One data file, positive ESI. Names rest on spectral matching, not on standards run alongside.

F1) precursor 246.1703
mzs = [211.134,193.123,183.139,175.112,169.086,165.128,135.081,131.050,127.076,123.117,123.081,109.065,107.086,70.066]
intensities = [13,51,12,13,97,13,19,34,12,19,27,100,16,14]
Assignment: Ion C12H24NO4+, likely [M+NH4]+ of C12H20O4; structure open. Eluted at 186 s.

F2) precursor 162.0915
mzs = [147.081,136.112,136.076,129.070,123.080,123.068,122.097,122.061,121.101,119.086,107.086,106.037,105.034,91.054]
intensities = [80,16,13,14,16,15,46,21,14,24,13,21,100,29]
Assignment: The ion is C10H12NO+. Eluted at 188 s.

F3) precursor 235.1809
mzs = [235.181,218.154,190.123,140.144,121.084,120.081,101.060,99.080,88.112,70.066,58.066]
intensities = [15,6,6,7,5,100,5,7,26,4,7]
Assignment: Ion C14H23N2O+, likely [M+H]+ of C14H22N2O; structure open. Class: Carboxylic acids and derivatives. Eluted at 189 s.

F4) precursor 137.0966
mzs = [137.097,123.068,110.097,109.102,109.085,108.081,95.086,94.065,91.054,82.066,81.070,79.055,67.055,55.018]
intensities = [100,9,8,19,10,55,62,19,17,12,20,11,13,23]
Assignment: Fragments: 109.102 C8H13+, 95.086 C7H11+, 81.070 C6H9+, 55.018 C3H3O+. The ion is C9H13O+. Eluted at 191 s.

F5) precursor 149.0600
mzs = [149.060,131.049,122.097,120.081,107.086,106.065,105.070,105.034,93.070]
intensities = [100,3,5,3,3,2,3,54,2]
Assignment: Ion C9H9O2+, likely [M+H]+ of C9H8O2; structure open. Eluted at 192 s.
Ranked candidates for C9H8O2 [M+H]+: Cinnamic acid, O=C(O)C=Cc1ccccc1: 0.44 | Vinyl benzoate, C=COC(=O)c1ccccc1: 0.09 | not listed: 0.47

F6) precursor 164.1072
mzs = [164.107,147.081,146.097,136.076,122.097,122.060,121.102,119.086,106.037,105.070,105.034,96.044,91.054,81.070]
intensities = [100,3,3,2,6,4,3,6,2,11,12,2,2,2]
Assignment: Peaks explained: 119.086 C9H11+, 105.070 C8H9+, 105.034 C7H5O+. The ion is C10H14NO+. Eluted at 194 s.

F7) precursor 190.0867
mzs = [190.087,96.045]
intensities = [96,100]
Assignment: The ion is C11H12NO2+. Eluted at 194 s.

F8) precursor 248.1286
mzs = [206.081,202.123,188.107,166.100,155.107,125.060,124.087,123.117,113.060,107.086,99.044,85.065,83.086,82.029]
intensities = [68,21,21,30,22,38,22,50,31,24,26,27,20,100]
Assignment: Ion C14H18NO3+, likely [M+H]+ of C14H17NO3; structure open. Eluted at 197 s.

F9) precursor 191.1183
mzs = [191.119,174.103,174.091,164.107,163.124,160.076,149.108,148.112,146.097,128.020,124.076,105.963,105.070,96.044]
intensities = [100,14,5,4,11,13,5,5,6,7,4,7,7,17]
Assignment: Main product ions: 163.124 C10H15N2+, 160.076 C10H10NO+, 148.112 C10H14N+, 146.097 C10H12N+, 105.070 C8H9+, 96.044 C5H6NO+. The ion is C11H15N2O+. Eluted at 198 s.

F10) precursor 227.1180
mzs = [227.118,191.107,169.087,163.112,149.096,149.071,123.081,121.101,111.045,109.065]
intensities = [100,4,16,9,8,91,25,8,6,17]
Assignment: The ion is C14H15N2O+. Eluted at 201 s.

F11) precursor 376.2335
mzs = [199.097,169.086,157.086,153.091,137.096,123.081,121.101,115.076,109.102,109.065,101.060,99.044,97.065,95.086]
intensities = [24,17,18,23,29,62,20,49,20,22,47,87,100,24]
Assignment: Ion C18H34NO7+, likely [M+NH4]+ of C18H30O7; structure open. Eluted at 203 s.

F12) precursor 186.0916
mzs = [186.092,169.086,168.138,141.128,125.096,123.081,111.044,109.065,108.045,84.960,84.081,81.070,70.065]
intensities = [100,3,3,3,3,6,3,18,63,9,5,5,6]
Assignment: Ion C12H12NO+, likely [M+H]+ of C12H11NO; structure open. Eluted at 204 s.

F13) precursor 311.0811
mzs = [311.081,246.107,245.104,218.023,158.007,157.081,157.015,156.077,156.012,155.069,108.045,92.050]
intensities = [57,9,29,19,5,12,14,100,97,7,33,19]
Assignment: Fragment formulas: 245.104 C12H13N4O2+, 156.077 C6H10N3O2+, 156.012 C6H6NO2S+, 108.045 C6H6NO+. Putatively Sulfadimethoxine (C12H14N4O4S, [M+H]+): COc1cc(NS(=O)(=O)c2ccc(N)cc2)nc(OC)n1 Alternative with the same formula: Sulfadoxine (COc1ncnc(NS(=O)(=O)c2ccc(N)cc2)c1OC). Eluted at 205 s.

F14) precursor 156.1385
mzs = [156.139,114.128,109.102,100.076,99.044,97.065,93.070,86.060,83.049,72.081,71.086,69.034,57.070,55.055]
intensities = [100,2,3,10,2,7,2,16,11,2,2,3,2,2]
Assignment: The ion is C9H18NO+. Eluted at 206 s.

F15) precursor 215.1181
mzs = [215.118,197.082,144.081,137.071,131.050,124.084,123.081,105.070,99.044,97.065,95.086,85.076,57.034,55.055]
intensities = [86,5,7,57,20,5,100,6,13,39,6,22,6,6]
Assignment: The ion is C13H15N2O+. Eluted at 207 s.

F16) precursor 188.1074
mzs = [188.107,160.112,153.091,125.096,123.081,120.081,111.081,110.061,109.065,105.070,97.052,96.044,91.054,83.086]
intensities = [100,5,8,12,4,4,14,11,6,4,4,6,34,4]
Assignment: Fragment formulas: 160.112 C11H14N+, 111.081 C7H11O+, 110.061 C6H8NO+, 109.065 C7H9O+, 96.044 C5H6NO+, 91.054 C7H7+. The ion is C12H14NO+. Eluted at 208 s.

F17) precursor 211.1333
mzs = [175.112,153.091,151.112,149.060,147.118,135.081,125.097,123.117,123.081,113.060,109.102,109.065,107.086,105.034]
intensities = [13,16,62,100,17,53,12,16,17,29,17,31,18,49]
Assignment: The ion is C12H19O3+. Eluted at 209 s.

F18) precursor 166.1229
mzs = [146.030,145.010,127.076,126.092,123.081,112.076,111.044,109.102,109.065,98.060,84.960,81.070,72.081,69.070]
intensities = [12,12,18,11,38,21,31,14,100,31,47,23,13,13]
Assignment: The ion is C10H16NO+. Eluted at 211 s.

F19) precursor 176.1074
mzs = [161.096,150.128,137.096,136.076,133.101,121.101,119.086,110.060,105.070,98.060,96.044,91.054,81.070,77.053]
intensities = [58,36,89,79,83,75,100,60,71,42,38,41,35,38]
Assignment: Tentative composition C11H14NO+. Eluted at 211 s.

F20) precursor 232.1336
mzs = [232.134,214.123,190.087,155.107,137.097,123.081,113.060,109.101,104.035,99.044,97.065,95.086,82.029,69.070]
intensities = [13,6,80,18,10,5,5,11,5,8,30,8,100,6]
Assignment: The ion is C14H18NO2+. Eluted at 212 s.

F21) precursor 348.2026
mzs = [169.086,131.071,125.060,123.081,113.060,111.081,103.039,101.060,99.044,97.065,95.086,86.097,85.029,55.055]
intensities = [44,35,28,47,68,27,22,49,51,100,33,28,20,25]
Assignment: The ion is C16H30NO7+. Eluted at 214 s.

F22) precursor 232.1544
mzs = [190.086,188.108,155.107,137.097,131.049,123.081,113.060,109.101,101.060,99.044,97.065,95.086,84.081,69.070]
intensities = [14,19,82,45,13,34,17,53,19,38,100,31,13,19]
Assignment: Main product ions: 155.107 C9H15O2+, 137.097 C9H13O+, 109.101 C8H13+, 97.065 C6H9O+. Ion C11H22NO4+, likely [M+NH4]+ of C11H18O4; structure open. Eluted at 215 s.

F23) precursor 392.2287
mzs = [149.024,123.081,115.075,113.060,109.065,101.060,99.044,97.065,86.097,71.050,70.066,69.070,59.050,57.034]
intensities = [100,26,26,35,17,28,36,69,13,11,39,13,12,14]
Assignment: Fragments: 149.024 C8H5O3+, 97.065 C6H9O+. The ion is C18H34NO8+. Eluted at 215 s.

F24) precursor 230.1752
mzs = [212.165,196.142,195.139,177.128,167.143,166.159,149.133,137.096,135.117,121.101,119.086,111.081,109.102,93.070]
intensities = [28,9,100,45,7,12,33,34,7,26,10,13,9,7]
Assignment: The ion is C12H24NO3+. Eluted at 217 s.

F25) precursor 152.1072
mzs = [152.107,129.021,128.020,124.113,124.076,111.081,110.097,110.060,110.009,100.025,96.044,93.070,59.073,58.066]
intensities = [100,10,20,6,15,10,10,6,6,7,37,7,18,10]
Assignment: The ion is C9H14NO+. Eluted at 217 s.

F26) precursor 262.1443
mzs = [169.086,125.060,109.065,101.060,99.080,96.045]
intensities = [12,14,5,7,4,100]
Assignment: The ion is C15H20NO3+. Eluted at 218 s.

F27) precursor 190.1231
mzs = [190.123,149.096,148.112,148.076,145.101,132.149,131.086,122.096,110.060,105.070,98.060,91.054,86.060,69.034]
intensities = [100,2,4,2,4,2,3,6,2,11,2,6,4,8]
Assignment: Fragment formulas: 122.096 C8H12N+, 105.070 C8H9+, 91.054 C7H7+, 69.034 C4H5O+. Ion C12H16NO+, likely [M+H]+ of C12H15NO; structure open. Eluted at 218 s.

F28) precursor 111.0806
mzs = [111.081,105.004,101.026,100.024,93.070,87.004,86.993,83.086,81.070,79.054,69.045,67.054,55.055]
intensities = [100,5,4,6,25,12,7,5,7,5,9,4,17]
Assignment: The ion is C7H11O+. Eluted at 219 s.

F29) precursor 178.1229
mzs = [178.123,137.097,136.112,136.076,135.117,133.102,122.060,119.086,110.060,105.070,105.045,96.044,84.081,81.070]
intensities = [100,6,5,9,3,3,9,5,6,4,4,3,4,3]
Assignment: The ion is C11H16NO+. Eluted at 223 s.

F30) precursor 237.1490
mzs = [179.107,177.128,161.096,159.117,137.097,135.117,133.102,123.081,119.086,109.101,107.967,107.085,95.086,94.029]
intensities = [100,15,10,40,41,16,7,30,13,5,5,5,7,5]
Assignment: Fragment formulas: 179.107 C11H15O2+, 137.097 C9H13O+. The ion is C14H21O3+. Eluted at 224 s.

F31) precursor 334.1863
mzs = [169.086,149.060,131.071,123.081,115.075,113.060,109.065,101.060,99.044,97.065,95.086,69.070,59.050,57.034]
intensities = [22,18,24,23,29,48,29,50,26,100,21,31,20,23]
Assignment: Ion C15H28NO7+, likely [M+NH4]+ of C15H24O7; structure open. Eluted at 224 s.
Ranked candidates for C15H24O7 [M+NH4]+: CC1(C)OCC(C2OC(C)(C)OC2C2OC(C)(C)OC2=O)O1: 0.11 | not listed: 0.89

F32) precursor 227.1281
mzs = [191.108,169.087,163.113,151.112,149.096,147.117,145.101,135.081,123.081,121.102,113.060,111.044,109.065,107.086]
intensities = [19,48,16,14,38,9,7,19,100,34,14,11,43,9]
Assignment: Main product ions: 169.087 C9H13O3+, 149.096 C10H13O+, 123.081 C8H11O+, 109.065 C7H9O+. The ion is C12H19O4+. Eluted at 226 s.

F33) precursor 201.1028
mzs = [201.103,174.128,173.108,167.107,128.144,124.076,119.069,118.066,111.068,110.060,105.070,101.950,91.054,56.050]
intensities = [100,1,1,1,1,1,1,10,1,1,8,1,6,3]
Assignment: Ion C12H13N2O+, likely [M+H]+ of C12H12N2O; structure open. Eluted at 228 s.
Ranked candidates for C12H12N2O [M+H]+: 4-benzylidene-2-ethyl-1H-imidazol-5-one, CCC1=NC(=Cc2ccccc2)C(=O)N1: 0.38 | not listed: 0.62

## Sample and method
Organism: Homo sapiens
Acquired on: Q Exactive
Method: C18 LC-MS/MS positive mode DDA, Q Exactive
Material: tooth crown (enamel and dentin)
Treatment: hydrogen peroxide bleaching
Project: phase 3 300 human teeth samples
